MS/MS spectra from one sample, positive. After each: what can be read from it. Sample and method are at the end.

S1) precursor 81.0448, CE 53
53.9979	489
54.0342	1000 C3H4N+ (HCN lost)
81.0448	638 C4H5N2+ (precursor)
Assignment: Composition C4H5N2+; not identified further. tR 1898 s.

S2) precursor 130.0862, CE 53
57.0702	62 C4H9+ (C2H3NO2 lost)
70.0288	40 C3H4NO+ (C3H8O lost)
71.0129	763 C3H3O2+ (C3H9N lost)
74.0965	64 C4H12N+ (C2O2 lost)
84.0809	57 C5H10N+ (CH2O2 lost)
85.0398	72
88.0394	1000 C3H6NO2+ (C3H6 lost)
Assignment: Ion C6H12NO2+, likely [M+H]+ of C6H11NO2; structure open. tR 1898 s.
Chance of each structure for C6H11NO2 [M+H]+: CC(C)NC(=O)C=CO (in silico) (0.09) | 3-propoxyprop-2-enamide, CCCOC=CC(N)=O (0.03) | 3-hydroxy-N-propylprop-2-enamide, CCCNC(=O)C=CO (0.03) | other (0.85)

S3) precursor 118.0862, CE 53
52.0187	1000 C3H2N+ (C2H10O2 lost)
56.0499	430 C3H6N+ (C2H6O2 lost)
65.8880	176
71.9923	188
74.0603	781 C3H8NO+ (C2H4O lost)
79.0294	628
Assignment: Composition C5H12NO2+; not identified further. tR 1901 s.

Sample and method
Organism: Mus musculus
Acquired on: Thermo Q Exactive Orbitrap
Study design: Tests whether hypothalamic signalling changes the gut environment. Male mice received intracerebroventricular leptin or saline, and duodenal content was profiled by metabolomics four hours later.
Time: 4 h after injection
Treatment: intracerebroventricular leptin
Dose: 3 µg per mouse
Material: duodenum intestinal content
This injection: treatment group: Leptin
Dataset: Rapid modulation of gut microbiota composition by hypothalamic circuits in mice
